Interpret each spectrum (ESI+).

{"id": "S1", "parent_mz": 285.2060, "charge": "1+", "mass_to_charge": [121.101,197.153,161.133,179.143,125.096,189.164,253.180,217.159,57.034,149.096,235.169,147.116,151.148,123.117,285.205,111.080,93.070,69.070,133.101,119.086,137.096,127.075], "i": [100,64,49,39,38,31,30,29,28,27,25,14,13,13,13,12,11,10,10,9,9,8], "ann": ["C9H13+","C12H21O2+ loss of C4H8O2","","C12H19O+","C8H13O+","C14H21+ loss of C2H8O4","C15H25O3+ loss of CH4O","C15H21O+ loss of CH8O3","C3H5O+","C10H13O+","C15H23O2+ loss of CH6O2","C11H15+","C11H19+","C9H15+","C16H29O4+ (precursor)","C7H11O+","C7H9+","C5H9+","C10H13+","C9H11+","C9H13O+","C7H11O2+"]}
Interpretation: Composition C16H29O4+; not identified further. tR 588 s.

{"id": "S2", "parent_mz": 427.2481, "charge": "1+", "mass_to_charge": [243.174,169.049,225.164,151.039,183.065,215.180,395.223,185.132,159.117,427.247,107.086,145.101,377.210,183.117,161.133,349.215,199.148,119.085,175.148,157.101,201.164,121.101], "i": [100,43,36,30,24,23,19,19,14,12,12,11,10,10,10,10,10,9,9,9,9,8], "ann": ["C17H23O+","C8H9O4+","C17H21+","C8H7O3+","C9H11O4+","","","C14H17+","C12H15+","C26H35O5+ (precursor)","C8H11+","C11H13+","","C14H15+","C12H17+","C24H29O2+ loss of C2H6O3","C15H19+","C9H11+","C13H19+","C12H13+","C15H21+","C9H13+"]}
Interpretation: Composition C26H35O5+; not identified further. tR 595 s.

{"id": "S3", "parent_mz": 315.1954, "charge": "1+", "mass_to_charge": [315.195,81.034,297.185,95.049,269.189,135.080,93.070,95.085,81.070,149.096,125.060,133.101,251.179,107.085,159.117,119.085,145.101,151.111,121.065,105.070,131.086,279.173], "i": [100,56,48,45,40,21,18,17,16,16,15,14,14,14,13,13,12,12,11,11,10,10], "ann": ["C20H27O3+ (precursor)","C5H5O+","C20H25O2+ loss of H2O","C6H7O+","C19H25O+ loss of CH2O2","C9H11O+","C7H9+","C7H11+","C6H9+","C10H13O+","C7H9O2+","C10H13+","C19H23+ loss of CH2O2 + H2O","C8H11+","C12H15+","C9H11+","C11H13+","C10H15O+","C8H9O+","C8H9+","C10H11+","C20H23O+ loss of 2 H2O"]}
Interpretation: Composition C20H27O3+; not identified further. tR 588 s.

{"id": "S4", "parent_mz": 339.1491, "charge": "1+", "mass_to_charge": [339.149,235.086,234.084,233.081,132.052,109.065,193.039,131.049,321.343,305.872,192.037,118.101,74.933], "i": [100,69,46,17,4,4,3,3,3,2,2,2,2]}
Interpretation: Unknown. tR 628 s.

{"id": "S5", "parent_mz": 375.1437, "charge": "1+", "mass_to_charge": [245.081,375.144,287.091,217.086,191.034,227.070,315.123,207.029,228.078], "i": [100,50,45,26,15,13,8,4,2], "ann": ["C14H13O4+","C20H23O7+ (precursor)","C16H15O5+ loss of C4H8O2","C13H13O3+","C10H7O4+","C14H11O3+","C18H19O5+ loss of C2H4O2","",""]}
Interpretation: C20H23O7+; most likely C20H22O7 as [M+H]+. No structure assigned. tR 608 s.
Ranked candidates for C20H22O7 [M+H]+: CC(=O)OC(C)(C)C1Oc2cc3oc(=O)ccc3cc2C1OC(=O)C(C)C (0.23); CC(=O)OC1c2cc3ccc(=O)oc3cc2OC1C(C)(C)OC(=O)C(C)C (in silico) (0.10); CC(=O)OC(C)(C)C1Oc2ccc3ccc(=O)oc3c2C1OC(=O)C(C)C (0.04); none of these (0.63)

{"id": "S6", "parent_mz": 371.1493, "charge": "1+", "mass_to_charge": [179.034,297.076,153.018,69.070,177.055,282.051,189.054,171.029,315.087,371.147,161.060,213.054,245.117,330.205,303.086,268.263,137.060,269.080,265.049,195.080,163.076,167.086], "i": [100,92,66,47,28,16,14,14,14,11,11,10,9,8,8,8,6,6,6,6,6,6], "ann": ["C9H7O4+","C17H13O5+ loss of C4H10O","C7H5O4+","","C10H9O3+","C16H10O5+•","C11H9O3+","C7H7O5+","C17H15O6+ loss of C4H8","C21H23O6+ (precursor)","C10H9O2+","C13H9O3+","C15H17O3+","","C16H15O6+ loss of C5H8","","C8H9O2+","C16H13O4+","","C14H11O+","C10H11O2+","C13H11+"]}
Interpretation: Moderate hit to 5,7-dihydroxy-2-[4-hydroxy-3-methoxy-5-(3-methylbut-2-enyl)phenyl]-2,3-dihydrochromen-4-one, COc1cc(C2CC(=O)c3c(O)cc(O)cc3O2)cc(CC=C(C)C)c1O; C21H22O6 as [M+H]+. The formula is firmer than the structure. tR 585 s.

{"id": "S7", "parent_mz": 443.2401, "charge": "1+", "mass_to_charge": [443.241,383.219,323.199,93.069], "i": [100,53,18,6], "ann": ["C24H36NaO6+ (precursor)","C22H32NaO4+ loss of C2H4O2","C20H28NaO2+","C7H9+"]}
Interpretation: Composition C24H36NaO6+; not identified further. tR 606 s.

{"id": "S8", "parent_mz": 633.3029, "charge": "1+", "mass_to_charge": [345.240,310.044,311.052,633.300,210.123,553.628,142.019,625.585,87.007,81.907], "i": [100,53,52,15,6,5,4,4,4,3], "ann": ["C20H34NaO3+","C15H11NaO6+•","C15H12NaO6+","C35H46NaO9+ (precursor)","","","","","",""]}
Interpretation: C35H46NaO9+; most likely C35H46O9 as [M+Na]+. No structure assigned. Class: Prenol lipids. tR 604 s.
Ranked candidates for C35H46O9 [M+Na]+: Asperphenalenone M, CC(=CCC1(O)C(=O)c2c(O)cc(C)c3c(O)c(C)c(O)c(c23)C1=O)CCC=C(C)CCC(O)C1(C)CCC(C(C)(C)O)O1 (0.11); Asperphenalenone E, CC(=CCCC(C)=CCC1(O)C(=O)c2c(O)cc(C)c3c(O)c(C)c(O)c(c23)C1=O)CCC=C(CO)CCC(O)C(C)(C)O (0.09); none of these (0.80)

{"id": "S9", "parent_mz": 285.1121, "charge": "1+", "mass_to_charge": [285.112,255.065,270.089,268.073,211.075,283.096,227.034,225.091,201.054,253.049,227.069,242.057,215.070,197.096,228.078,183.080,269.080,215.106], "i": [100,42,13,6,4,3,3,2,2,1,1,1,1,1,1,1,1,1], "ann": ["C17H17O4+ (precursor)","C15H11O4+ loss of C2H6","C16H14O4+•","","C14H11O2+ loss of C3H6O2","","C13H7O4+ loss of C4H10","C15H13O2+ loss of C2H4O2","C12H9O3+ loss of C5H8O","","","","","","","","",""]}
Interpretation: C17H17O4+; most likely C17H16O4 as [M+H]+. No structure assigned. tR 604 s.

{"id": "S10", "parent_mz": 235.1693, "charge": "1+", "mass_to_charge": [161.133,149.096,217.159,235.169,121.101,125.096,179.143,133.101,189.164,57.034,137.096,119.086,147.117,107.086,109.101,161.048,111.080,127.075,189.128,93.070,177.127,135.117], "i": [100,97,77,77,70,68,51,37,37,37,32,27,27,27,15,15,13,12,11,11,11,11], "ann": ["C12H17+ loss of C3H6O2","C10H13O+ loss of C5H10O","C15H21O+ loss of H2O","C15H23O2+ (precursor)","C9H13+","C8H13O+","C12H19O+ loss of C3H4O","C10H13+","C14H21+ loss of CH2O2","C3H5O+","C9H13O+ loss of C6H10O","C9H11+","C11H15+ loss of C4H8O2","C8H11+","C8H13+","","C7H11O+","C7H11O2+","C13H17O+ loss of C2H6O","C7H9+","C12H17O+ loss of C3H6O","C10H15+"]}
Interpretation: Composition C15H23O2+; not identified further. tR 591 s.

{"id": "S11", "parent_mz": 401.1233, "charge": "1+", "mass_to_charge": [343.081,317.066,401.123,328.058,331.081,313.034,383.113,302.042,310.048,305.065,316.059], "i": [100,36,34,32,16,10,6,6,3,2,2], "ann": ["C18H15O7+ loss of C3H6O","C16H13O7+ loss of C5H8O","C21H21O8+ (precursor)","C17H12O7+•","C17H15O7+ loss of C4H6O","C16H9O7+ loss of C5H12O","C21H19O7+ loss of H2O","","","",""]}
Interpretation: C21H21O8+; most likely C21H20O8 as [M+H]+. No structure assigned. tR 598 s.
Ranked candidates for C21H20O8 [M+H]+: COc1c2c(c(O)c3c(=O)c4c(OC)c(O)ccc4oc13)C1CCCC(C)(O2)O1 (0.27); COc1ccc(O)c2c(=O)c3c(O)c4c(c(OC)c3oc12)OC1(C)CCCC4O1 (in silico) (0.04); none of these (0.69)

{"id": "S12", "parent_mz": 253.1797, "charge": "1+", "mass_to_charge": [121.101,125.096,161.133,57.034,179.143,197.153,111.080,149.096,189.163,123.117,93.070,217.159,107.086,69.070,151.148,137.096,235.170,109.101,95.086,133.101,73.065,119.086], "i": [100,40,40,40,39,35,26,21,18,18,17,16,15,13,13,13,12,10,10,10,10,10], "ann": ["C9H13+","C8H13O+","C12H17+ loss of C3H8O3","C3H5O+","C12H19O+ loss of C3H6O2","C12H21O2+ loss of C3H4O","C7H11O+","C10H13O+","C14H21+ loss of CH2O2 + H2O","C9H15+","C7H9+","C15H21O+ loss of 2 H2O","C8H11+","C5H9+","C11H19+","C9H13O+","C15H23O2+ loss of H2O","C8H13+","C7H11+","C10H13+","C4H9O+","C9H11+"]}
Interpretation: Composition C15H25O3+; not identified further. tR 589 s.

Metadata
Mass spectrometer: Q Exactive
Method: ddMS2 without in-source fragmentation
Material: NIH natural products library pooled plates 8, 10, 18, 20, 28
Run type: standard
Title: IIN - Benchmarking dataset - NIH Natural Products - Dilutions and in-source fragmentation experiments
